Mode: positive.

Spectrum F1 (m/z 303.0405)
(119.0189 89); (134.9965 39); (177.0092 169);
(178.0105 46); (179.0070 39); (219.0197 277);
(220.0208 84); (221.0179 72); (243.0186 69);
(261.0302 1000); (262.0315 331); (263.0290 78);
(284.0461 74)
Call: Unassigned. Collision energy 27.5.

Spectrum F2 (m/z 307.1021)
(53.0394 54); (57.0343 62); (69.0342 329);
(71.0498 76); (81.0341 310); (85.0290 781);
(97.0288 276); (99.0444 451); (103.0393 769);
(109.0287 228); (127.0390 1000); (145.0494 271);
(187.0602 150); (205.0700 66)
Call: The ion is C12H19O9+. Collision energy 27.5.
Fragment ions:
- 53.0394: C4H5+
- 57.0343: C3H5O+
- 69.0342: C4H5O+
- 71.0498: C4H7O+
- 81.0341: C5H5O+
- 85.0290: C4H5O2+
- 97.0288: C5H5O2+
- 99.0444: C5H7O2+
- 103.0393: C4H7O3+
- 109.0287: C6H5O2+
- 127.0390: C6H7O3+
- 145.0494: C6H9O4+
- 187.0602: C8H11O5+
- 205.0700: C8H13O6+

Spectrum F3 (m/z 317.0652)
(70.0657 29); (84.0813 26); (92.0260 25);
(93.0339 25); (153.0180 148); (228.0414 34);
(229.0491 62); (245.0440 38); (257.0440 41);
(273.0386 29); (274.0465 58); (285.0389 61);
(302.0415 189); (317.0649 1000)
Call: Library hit: Isorhamnetin; C16H12O7; [M+H]+; COc1cc(-c2oc3cc(O)cc(O)c3c(=O)c2O)ccc1O. The isomer Tamarixetin (COc1ccc(-c2oc3cc(O)cc(O)c3c(=O)c2O)cc1O) fits about as well. Compound class: Flavonoids. Collision energy 27.5.
Fragment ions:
- 92.0260: C6H4O+•
- 93.0339: C6H5O+
- 153.0180: C7H5O4+
- 228.0414: C13H8O4+•
- 229.0491: C13H9O4+
- 245.0440: C13H9O5+
- 257.0440: C14H9O5+
- 274.0465: C14H10O6+•
- 285.0389: C15H9O6+
- 302.0415: C15H10O7+•
- 317.0649: precursor

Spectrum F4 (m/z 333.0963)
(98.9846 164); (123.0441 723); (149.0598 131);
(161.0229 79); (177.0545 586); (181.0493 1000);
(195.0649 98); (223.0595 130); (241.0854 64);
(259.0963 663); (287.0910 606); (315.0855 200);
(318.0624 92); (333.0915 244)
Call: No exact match. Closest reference: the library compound, COc1cc(O)c2c(c1)OC(c1ccc(O)c(O)c1)C(=O)C2O ([M+H]+ 319.0812), shifted by +14.0157 (+CH2). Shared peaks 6, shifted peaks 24. Likely C17H16O7, observed as [M+H]+. Probably one more CH2 (methylated form or homolog); the site is not known. The formula is firmer than the structure. Collision energy 27.5.
Fragment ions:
- 123.0441: C7H7O2+
- 149.0598: C9H9O2+
- 161.0229: C9H5O3+
- 177.0545: C10H9O3+
- 181.0493: C9H9O4+
- 195.0649: C10H11O4+
- 223.0595: C11H11O5+
- 241.0854: C15H13O3+
- 259.0963: C15H15O4+
- 287.0910: C16H15O5+

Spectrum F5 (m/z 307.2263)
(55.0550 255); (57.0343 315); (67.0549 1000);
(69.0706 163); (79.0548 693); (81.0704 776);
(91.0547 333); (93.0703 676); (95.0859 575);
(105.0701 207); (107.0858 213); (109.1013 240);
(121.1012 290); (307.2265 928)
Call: The ion is C19H31O3+. Collision energy 27.5.
Fragment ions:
- 55.0550: C4H7+
- 57.0343: C3H5O+
- 67.0549: C5H7+
- 69.0706: C5H9+
- 79.0548: C6H7+
- 81.0704: C6H9+
- 91.0547: C7H7+
- 93.0703: C7H9+
- 95.0859: C7H11+
- 105.0701: C8H9+
- 107.0858: C8H11+
- 109.1013: C8H13+
- 121.1012: C9H13+
- 307.2265: precursor

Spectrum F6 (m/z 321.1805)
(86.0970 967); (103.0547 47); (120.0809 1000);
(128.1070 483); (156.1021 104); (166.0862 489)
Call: The ion is C17H25N2O4+. Likely class: Carboxylic acids and derivatives. Collision energy 27.5.
Fragment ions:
- 86.0970: C5H12N+
- 103.0547: C8H7+
- 120.0809: C8H10N+
- 128.1070: C7H14NO+
- 156.1021: C8H14NO2+
- 166.0862: C9H12NO2+

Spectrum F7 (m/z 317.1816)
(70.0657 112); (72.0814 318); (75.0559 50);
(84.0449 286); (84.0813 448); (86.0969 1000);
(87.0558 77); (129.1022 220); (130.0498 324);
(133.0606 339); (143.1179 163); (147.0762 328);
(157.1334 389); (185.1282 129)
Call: C13H25N4O5+; most likely C13H24N4O5 as [M+H]+. No structure assigned. Collision energy 27.5.
Possible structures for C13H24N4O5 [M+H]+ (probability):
- 0.09 Gly-Ile-Gln, CCC(C)C(NC(=O)CN)C(=O)NC(CCC(N)=O)C(=O)O
- 0.05 Gly-Leu-Gln, CC(C)CC(NC(=O)CN)C(=O)NC(CCC(N)=O)C(=O)O
- 0.04 Leu-Ala-Asn, CC(C)CC(N)C(=O)NC(C)C(=O)NC(CC(N)=O)C(=O)O
- 0.82 none of these
Fragment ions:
- 70.0657: C4H8N+
- 72.0814: C4H10N+
- 75.0559: C2H7N2O+
- 84.0449: C4H6NO+
- 84.0813: C5H10N+
- 86.0969: C5H12N+
- 87.0558: C3H7N2O+
- 129.1022: C6H13N2O+
- 130.0498: C5H8NO3+
- 133.0606: C4H9N2O3+
- 143.1179: C7H15N2O+
- 147.0762: C5H11N2O3+
- 157.1334: C8H17N2O+
- 185.1282: C9H17N2O2+

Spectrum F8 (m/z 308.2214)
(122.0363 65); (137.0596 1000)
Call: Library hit: Dihydrocapsaicin; C18H29NO3; [M+H]+; COc1cc(CNC(=O)CCCCCCC(C)C)ccc1O. The isomer n-vanillyldecanamide (CCCCCCCCCC(=O)NCc1ccc(O)c(OC)c1) fits about as well. Belongs to Phenols. Collision energy 27.5.
Fragment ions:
- 137.0596: C8H9O2+

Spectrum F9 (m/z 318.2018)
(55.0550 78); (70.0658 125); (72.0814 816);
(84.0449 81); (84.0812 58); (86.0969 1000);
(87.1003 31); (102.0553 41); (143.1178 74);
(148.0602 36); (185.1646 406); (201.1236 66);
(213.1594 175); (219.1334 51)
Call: C14H28N3O5+; most likely C14H27N3O5 as [M+H]+. No structure assigned. Likely class: Polypeptides. Collision energy 27.5.
Possible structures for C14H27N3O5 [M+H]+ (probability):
- 0.13 Val-Ile-Ser, CCC(C)C(NC(=O)C(N)C(C)C)C(=O)NC(CO)C(=O)O
- 0.06 Val-Leu-Ser, CC(C)CC(NC(=O)C(N)C(C)C)C(=O)NC(CO)C(=O)O
- 0.06 Ile-Val-Ser, CCC(C)C(N)C(=O)NC(C(=O)NC(CO)C(=O)O)C(C)C
- 0.03 Leu-Val-Ser, CC(C)CC(N)C(=O)NC(C(=O)NC(CO)C(=O)O)C(C)C
- 0.72 none of these
Fragment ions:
- 55.0550: C4H7+
- 70.0658: C4H8N+
- 72.0814: C4H10N+
- 84.0449: C4H6NO+
- 84.0812: C5H10N+
- 86.0969: C5H12N+
- 102.0553: C4H8NO2+
- 143.1178: C7H15N2O+
- 185.1646: C10H21N2O+
- 201.1236: C9H17N2O3+
- 213.1594: C11H21N2O2+
- 219.1334: C9H19N2O4+

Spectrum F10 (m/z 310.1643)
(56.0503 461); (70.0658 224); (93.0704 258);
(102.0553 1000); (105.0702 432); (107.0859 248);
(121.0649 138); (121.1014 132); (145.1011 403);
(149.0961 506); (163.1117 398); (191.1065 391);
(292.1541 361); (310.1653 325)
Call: The ion is C16H24NO5+. Collision energy 27.5.
Fragment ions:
- 56.0503: C3H6N+
- 70.0658: C4H8N+
- 93.0704: C7H9+
- 102.0553: C4H8NO2+
- 105.0702: C8H9+
- 107.0859: C8H11+
- 121.0649: C8H9O+
- 121.1014: C9H13+
- 145.1011: C11H13+
- 149.0961: C10H13O+
- 163.1117: C11H15O+
- 191.1065: C12H15O2+
- 292.1541: C16H22NO4+
- 310.1653: precursor

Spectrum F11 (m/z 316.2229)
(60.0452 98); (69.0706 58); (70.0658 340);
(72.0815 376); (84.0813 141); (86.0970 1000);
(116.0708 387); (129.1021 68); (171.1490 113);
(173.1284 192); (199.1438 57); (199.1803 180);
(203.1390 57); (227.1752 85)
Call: C15H30N3O4+; most likely C15H29N3O4 as [M+H]+. No structure assigned. Collision energy 27.5.
Fragment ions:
- 60.0452: C2H6NO+
- 69.0706: C5H9+
- 70.0658: C4H8N+
- 72.0815: C4H10N+
- 84.0813: C5H10N+
- 86.0970: C5H12N+
- 116.0708: C5H10NO2+
- 129.1021: C6H13N2O+
- 171.1490: C9H19N2O+
- 173.1284: C8H17N2O2+
- 199.1438: C10H19N2O2+
- 199.1803: C11H23N2O+
- 203.1390: C9H19N2O3+
- 227.1752: C12H23N2O2+

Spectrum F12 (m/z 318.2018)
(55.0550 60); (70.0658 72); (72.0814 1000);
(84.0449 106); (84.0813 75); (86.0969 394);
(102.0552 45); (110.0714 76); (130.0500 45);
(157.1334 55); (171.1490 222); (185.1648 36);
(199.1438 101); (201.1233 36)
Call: C14H28N3O5+; most likely C14H27N3O5 as [M+H]+. No structure assigned. Collision energy 27.5.
Fragment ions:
- 55.0550: C4H7+
- 70.0658: C4H8N+
- 72.0814: C4H10N+
- 84.0449: C4H6NO+
- 84.0813: C5H10N+
- 86.0969: C5H12N+
- 102.0552: C4H8NO2+
- 110.0714: C5H8N3+
- 130.0500: C5H8NO3+
- 157.1334: C8H17N2O+
- 171.1490: C9H19N2O+
- 199.1438: C10H19N2O2+

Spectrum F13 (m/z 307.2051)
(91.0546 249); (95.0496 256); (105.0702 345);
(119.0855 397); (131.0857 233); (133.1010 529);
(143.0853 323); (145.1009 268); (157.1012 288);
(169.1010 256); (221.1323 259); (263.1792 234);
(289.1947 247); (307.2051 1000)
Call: Best ion formula, uncertain: C22H27O+. Collision energy 27.5.
Fragment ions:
- 91.0546: C7H7+
- 95.0496: C6H7O+
- 105.0702: C8H9+
- 119.0855: C9H11+
- 131.0857: C10H11+
- 133.1010: C10H13+
- 143.0853: C11H11+
- 145.1009: C11H13+
- 157.1012: C12H13+
- 169.1010: C13H13+
- 221.1323: C17H17+
- 263.1792: C20H23+
- 289.1947: C22H25+
- 307.2051: precursor

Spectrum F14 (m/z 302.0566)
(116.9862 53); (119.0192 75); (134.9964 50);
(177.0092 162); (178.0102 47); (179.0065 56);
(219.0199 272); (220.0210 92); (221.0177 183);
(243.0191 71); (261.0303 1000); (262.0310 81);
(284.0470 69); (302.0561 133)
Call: No annotation. Collision energy 27.5.

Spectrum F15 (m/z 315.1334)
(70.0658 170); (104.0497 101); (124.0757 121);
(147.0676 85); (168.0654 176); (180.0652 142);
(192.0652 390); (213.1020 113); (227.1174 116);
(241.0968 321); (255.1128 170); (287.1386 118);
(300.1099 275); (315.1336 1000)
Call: Best formula C17H18N2O4 as [M+H]+; not identified further. Collision energy 27.5.
Fragment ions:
- 70.0658: C4H8N+
- 104.0497: C7H6N+
- 124.0757: C7H10NO+
- 147.0676: C9H9NO+•
- 168.0654: C8H10NO3+
- 180.0652: C9H10NO3+
- 192.0652: C10H10NO3+
- 213.1020: C13H13N2O+
- 227.1174: C14H15N2O+
- 241.0968: C14H13N2O2+
- 255.1128: C15H15N2O2+
- 287.1386: C16H19N2O3+
- 300.1099: C16H16N2O4+•
- 315.1336: precursor

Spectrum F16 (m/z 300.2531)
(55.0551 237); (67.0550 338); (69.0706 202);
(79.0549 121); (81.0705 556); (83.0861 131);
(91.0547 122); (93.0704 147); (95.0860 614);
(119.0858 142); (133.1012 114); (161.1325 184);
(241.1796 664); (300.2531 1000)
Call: C17H34NO3+; most likely C17H34NO3 as [M]+. No structure assigned. Collision energy 27.5.
Fragment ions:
- 55.0551: C4H7+
- 67.0550: C5H7+
- 69.0706: C5H9+
- 79.0549: C6H7+
- 81.0705: C6H9+
- 83.0861: C6H11+
- 91.0547: C7H7+
- 93.0704: C7H9+
- 95.0860: C7H11+
- 119.0858: C9H11+
- 133.1012: C10H13+
- 161.1325: C12H17+
- 241.1796: C14H25O3+
- 300.2531: precursor

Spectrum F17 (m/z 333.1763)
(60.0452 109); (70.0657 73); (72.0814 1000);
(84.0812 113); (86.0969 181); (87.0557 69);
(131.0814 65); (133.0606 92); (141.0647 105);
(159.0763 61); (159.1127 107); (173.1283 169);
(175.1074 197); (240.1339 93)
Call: C13H25N4O6+; most likely C13H24N4O6 as [M+H]+. No structure assigned. Likely class: Polypeptides. Collision energy 27.5.
Fragment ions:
- 60.0452: C2H6NO+
- 70.0657: C4H8N+
- 72.0814: C4H10N+
- 84.0812: C5H10N+
- 86.0969: C5H12N+
- 87.0557: C3H7N2O+
- 131.0814: C5H11N2O2+
- 133.0606: C4H9N2O3+
- 159.0763: C6H11N2O3+
- 159.1127: C7H15N2O2+
- 173.1283: C8H17N2O2+
- 175.1074: C7H15N2O3+
- 240.1339: C11H18N3O3+

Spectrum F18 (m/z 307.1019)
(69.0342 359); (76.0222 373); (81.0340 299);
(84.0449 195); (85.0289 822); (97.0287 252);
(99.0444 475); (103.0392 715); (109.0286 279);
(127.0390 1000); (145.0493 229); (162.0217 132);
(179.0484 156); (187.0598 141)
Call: The ion is C12H19O9+. Collision energy 27.5.
Possible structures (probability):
- 0.30 CC(O)(CC(=O)O)CC(=O)OCC1OC(O)C(O)C(O)C1O as [M+H-H2O]+
- 0.04 OCC1=CC(O)C(O)C(OC2C(CO)OC(O)C(O)C2O)O1 as [M+H-H2O]+
- 0.04 CC(=O)OCC1OC(OC2COC(=O)C2)C(O)C(O)C1O as [M+H]+ (in silico)
- 0.62 none of these
Fragment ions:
- 69.0342: C4H5O+
- 81.0340: C5H5O+
- 85.0289: C4H5O2+
- 97.0287: C5H5O2+
- 99.0444: C5H7O2+
- 103.0392: C4H7O3+
- 109.0286: C6H5O2+
- 127.0390: C6H7O3+
- 145.0493: C6H9O4+
- 187.0598: C8H11O5+

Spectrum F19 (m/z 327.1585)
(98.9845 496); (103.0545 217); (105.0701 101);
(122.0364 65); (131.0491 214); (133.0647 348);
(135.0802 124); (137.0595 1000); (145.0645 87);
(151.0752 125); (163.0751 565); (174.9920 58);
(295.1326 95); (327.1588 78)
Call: The ion is C20H23O4+. Collision energy 27.5.
Possible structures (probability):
- 0.30 Secoisolariciresinol, COc1cc(CC(CO)C(CO)Cc2ccc(O)c(OC)c2)ccc1O as [M+H-2H2O]+
- 0.03 COc1ccc2c(c1)CC(C1COc3ccc(OC)cc3C1)CO2 as [M+H]+
- 0.67 none of these
Fragment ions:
- 103.0545: C8H7+
- 105.0701: C8H9+
- 131.0491: C9H7O+
- 133.0647: C9H9O+
- 135.0802: C9H11O+
- 137.0595: C8H9O2+
- 145.0645: C10H9O+
- 151.0752: C9H11O2+
- 163.0751: C10H11O2+
- 295.1326: C19H19O3+
- 327.1588: precursor

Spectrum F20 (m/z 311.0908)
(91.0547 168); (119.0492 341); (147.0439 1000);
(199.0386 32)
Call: Ion C18H15O5+; neutral C18H14O5, RDBE 12; structure open. Collision energy 27.5.
Fragment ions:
- 91.0547: C7H7+
- 119.0492: C8H7O+
- 147.0439: C9H7O2+

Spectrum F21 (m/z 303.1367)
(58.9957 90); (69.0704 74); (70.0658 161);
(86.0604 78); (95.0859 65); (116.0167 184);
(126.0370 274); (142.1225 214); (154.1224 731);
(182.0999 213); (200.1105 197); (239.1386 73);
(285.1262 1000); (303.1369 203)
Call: Ion C13H23N2O4S+; neutral C13H22N2O4S, RDBE 4; structure open. Collision energy 27.5.
Fragment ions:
- 58.9957: C2H3S+
- 69.0704: C5H9+
- 70.0658: C4H8N+
- 86.0604: C4H8NO+
- 95.0859: C7H11+
- 116.0167: C4H6NOS+
- 126.0370: C6H8NS+
- 142.1225: C8H16NO+
- 154.1224: C9H16NO+
- 182.0999: C10H16NS+
- 200.1105: C10H18NOS+
- 239.1386: C12H19N2O3+
- 285.1262: C13H21N2O3S+
- 303.1369: precursor

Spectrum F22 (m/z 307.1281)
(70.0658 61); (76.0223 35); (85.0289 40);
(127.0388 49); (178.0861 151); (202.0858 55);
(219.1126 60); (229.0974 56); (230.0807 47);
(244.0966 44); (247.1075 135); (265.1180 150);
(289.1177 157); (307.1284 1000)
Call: The ion is C15H19N2O5+. Collision energy 27.5.
Fragment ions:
- 70.0658: C4H8N+
- 85.0289: C4H5O2+
- 127.0388: C6H7O3+
- 178.0861: C10H12NO2+
- 202.0858: C12H12NO2+
- 219.1126: C12H15N2O2+
- 229.0974: C13H13N2O2+
- 230.0807: C13H12NO3+
- 244.0966: C14H14NO3+
- 247.1075: C13H15N2O3+
- 265.1180: C13H17N2O4+
- 289.1177: C15H17N2O4+
- 307.1284: precursor

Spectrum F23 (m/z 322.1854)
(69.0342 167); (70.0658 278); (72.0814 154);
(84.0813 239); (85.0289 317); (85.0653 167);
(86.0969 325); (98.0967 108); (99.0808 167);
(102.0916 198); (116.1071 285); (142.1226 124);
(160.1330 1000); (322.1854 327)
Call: The ion is C14H28NO7+. Collision energy 27.5.
Fragment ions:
- 69.0342: C4H5O+
- 70.0658: C4H8N+
- 72.0814: C4H10N+
- 84.0813: C5H10N+
- 85.0289: C4H5O2+
- 85.0653: C5H9O+
- 86.0969: C5H12N+
- 98.0967: C6H12N+
- 99.0808: C6H11O+
- 102.0916: C5H12NO+
- 116.1071: C6H14NO+
- 142.1226: C8H16NO+
- 160.1330: C8H18NO2+
- 322.1854: precursor

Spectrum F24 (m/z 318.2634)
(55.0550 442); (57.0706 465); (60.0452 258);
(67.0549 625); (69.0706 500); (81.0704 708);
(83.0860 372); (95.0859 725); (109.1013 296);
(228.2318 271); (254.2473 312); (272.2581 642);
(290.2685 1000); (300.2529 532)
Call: C17H36NO4+; most likely C17H35NO4 as [M+H]+. No structure assigned. Collision energy 27.5.
Fragment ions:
- 55.0550: C4H7+
- 57.0706: C4H9+
- 60.0452: C2H6NO+
- 67.0549: C5H7+
- 69.0706: C5H9+
- 81.0704: C6H9+
- 83.0860: C6H11+
- 95.0859: C7H11+
- 109.1013: C8H13+
- 228.2318: C14H30NO+
- 254.2473: C16H32NO+
- 272.2581: C16H34NO2+
- 290.2685: C16H36NO3+
- 300.2529: C17H34NO3+

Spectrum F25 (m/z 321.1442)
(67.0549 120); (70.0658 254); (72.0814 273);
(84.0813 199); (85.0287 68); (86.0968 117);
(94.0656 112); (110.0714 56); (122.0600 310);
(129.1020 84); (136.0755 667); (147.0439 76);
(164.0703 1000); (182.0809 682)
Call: The ion is C16H21N2O5+. Collision energy 27.5.
Fragment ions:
- 67.0549: C5H7+
- 70.0658: C4H8N+
- 72.0814: C4H10N+
- 84.0813: C5H10N+
- 85.0287: C4H5O2+
- 86.0968: C5H12N+
- 94.0656: C6H8N+
- 122.0600: C7H8NO+
- 129.1020: C6H13N2O+
- 136.0755: C8H10NO+
- 147.0439: C9H7O2+
- 164.0703: C9H10NO2+
- 182.0809: C9H12NO3+

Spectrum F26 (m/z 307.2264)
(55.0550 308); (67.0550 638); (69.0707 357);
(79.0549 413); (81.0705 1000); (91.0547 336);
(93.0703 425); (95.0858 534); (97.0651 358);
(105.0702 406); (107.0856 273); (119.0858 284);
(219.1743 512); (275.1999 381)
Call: The ion is C19H31O3+. Collision energy 27.5.
Fragment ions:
- 55.0550: C4H7+
- 67.0550: C5H7+
- 69.0707: C5H9+
- 79.0549: C6H7+
- 81.0705: C6H9+
- 91.0547: C7H7+
- 93.0703: C7H9+
- 95.0858: C7H11+
- 97.0651: C6H9O+
- 105.0702: C8H9+
- 107.0856: C8H11+
- 119.0858: C9H11+
- 219.1743: C15H23O+
- 275.1999: C18H27O2+

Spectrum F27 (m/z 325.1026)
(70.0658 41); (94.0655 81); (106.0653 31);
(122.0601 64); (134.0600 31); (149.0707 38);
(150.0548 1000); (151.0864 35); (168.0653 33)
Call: The ion is C14H17N2O7+. Collision energy 27.5.
Fragment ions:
- 70.0658: C4H8N+
- 94.0655: C6H8N+
- 122.0601: C7H8NO+
- 150.0548: C8H8NO2+

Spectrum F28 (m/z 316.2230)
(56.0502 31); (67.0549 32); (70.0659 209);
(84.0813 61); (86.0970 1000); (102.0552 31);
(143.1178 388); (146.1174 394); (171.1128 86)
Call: C15H30N3O4+; most likely C15H29N3O4 as [M+H]+. No structure assigned. Collision energy 27.5.
Fragment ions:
- 70.0659: C4H8N+
- 84.0813: C5H10N+
- 86.0970: C5H12N+
- 143.1178: C7H15N2O+
- 146.1174: C7H16NO2+
- 171.1128: C8H15N2O2+

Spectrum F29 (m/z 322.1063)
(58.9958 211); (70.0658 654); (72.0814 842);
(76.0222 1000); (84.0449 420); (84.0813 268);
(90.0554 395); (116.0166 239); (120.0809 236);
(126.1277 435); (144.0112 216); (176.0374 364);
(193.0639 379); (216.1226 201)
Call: C11H20N3O6S+; most likely C11H19N3O6S as [M+H]+. No structure assigned. Collision energy 27.5.
Possible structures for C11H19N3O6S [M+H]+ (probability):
- 0.50 COC(=O)CNC(=O)C(CS)NC(=O)CCC(N)C(=O)O
- 0.50 none of these
Fragment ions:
- 58.9958: C2H3S+
- 70.0658: C4H8N+
- 72.0814: C4H10N+
- 76.0222: C2H6NS+
- 84.0449: C4H6NO+
- 84.0813: C5H10N+
- 90.0554: C3H8NO2+
- 116.0166: C4H6NOS+
- 120.0809: C8H10N+
- 126.1277: C8H16N+
- 144.0112: C5H6NO2S+
- 176.0374: C6H10NO3S+
- 193.0639: C6H13N2O3S+
- 216.1226: C10H18NO4+

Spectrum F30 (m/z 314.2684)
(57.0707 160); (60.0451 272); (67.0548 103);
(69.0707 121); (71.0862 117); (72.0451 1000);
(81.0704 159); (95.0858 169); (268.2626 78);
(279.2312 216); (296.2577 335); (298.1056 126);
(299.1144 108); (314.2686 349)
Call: The ion is C18H36NO3+. Collision energy 27.5.
Fragment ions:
- 57.0707: C4H9+
- 60.0451: C2H6NO+
- 67.0548: C5H7+
- 69.0707: C5H9+
- 71.0862: C5H11+
- 72.0451: C3H6NO+
- 81.0704: C6H9+
- 95.0858: C7H11+
- 279.2312: C18H31O2+
- 296.2577: C18H34NO2+
- 314.2686: precursor

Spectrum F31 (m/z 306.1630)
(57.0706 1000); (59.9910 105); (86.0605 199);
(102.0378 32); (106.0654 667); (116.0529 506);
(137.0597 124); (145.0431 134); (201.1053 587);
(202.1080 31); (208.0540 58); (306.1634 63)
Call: C16H23N3OS, seen as [M+H]+. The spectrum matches buprofezin, CC(C)N1C(=O)N(c2ccccc2)CSC1=NC(C)(C)C (MSI level 2). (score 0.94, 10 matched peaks). Collision energy 27.5.
Fragment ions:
- 57.0706: C4H9+ from *C(C)(C)C
- 59.9910: CH2NS+
- 86.0605: C4H8NO+
- 102.0378: C4H8NS+
- 106.0654: C7H8N+
- 116.0529: C5H10NS+
- 145.0431: C5H9N2OS+
- 201.1053: C9H17N2OS+
- 208.0540: C9H10N3OS+
- 306.1634: precursor

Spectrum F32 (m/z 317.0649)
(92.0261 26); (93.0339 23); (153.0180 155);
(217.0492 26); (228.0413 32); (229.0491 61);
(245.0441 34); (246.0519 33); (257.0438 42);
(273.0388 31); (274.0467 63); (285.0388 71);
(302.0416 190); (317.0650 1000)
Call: The ion is C16H13O7+. Likely class: Flavonoids. Collision energy 27.5.
Fragment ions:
- 92.0261: C6H4O+•
- 93.0339: C6H5O+
- 153.0180: C7H5O4+
- 217.0492: C12H9O4+
- 228.0413: C13H8O4+•
- 229.0491: C13H9O4+
- 245.0441: C13H9O5+
- 246.0519: C13H10O5+•
- 257.0438: C14H9O5+
- 273.0388: C14H9O6+
- 274.0467: C14H10O6+•
- 285.0388: C15H9O6+
- 302.0416: C15H10O7+•
- 317.0650: precursor

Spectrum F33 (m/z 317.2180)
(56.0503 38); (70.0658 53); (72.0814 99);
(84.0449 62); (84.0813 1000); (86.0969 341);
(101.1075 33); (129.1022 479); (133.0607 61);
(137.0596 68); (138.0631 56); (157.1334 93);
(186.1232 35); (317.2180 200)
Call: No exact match. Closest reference: Lysyl-Isoleucine, CCC(C)C(NC(=O)C(N)CCCCN)C(=O)O ([M+H]+ 260.1969), shifted by +57.0215 (+C2H3NO). 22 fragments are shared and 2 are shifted. Formula C14H28N4O4, [M+H]+. The link is tentative. Collision energy 27.5.
Fragment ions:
- 56.0503: C3H6N+
- 70.0658: C4H8N+
- 72.0814: C4H10N+
- 84.0449: C4H6NO+
- 84.0813: C5H10N+
- 86.0969: C5H12N+
- 101.1075: C5H13N2+
- 129.1022: C6H13N2O+
- 186.1232: C8H16N3O2+
- 317.2180: precursor

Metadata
Source given for the study: Polygonatum cyrtonema
Instrument: Q Exactive
Project: Reference metabolome of Polygonatum cyrtonema, several tissues, redundant spectra removed
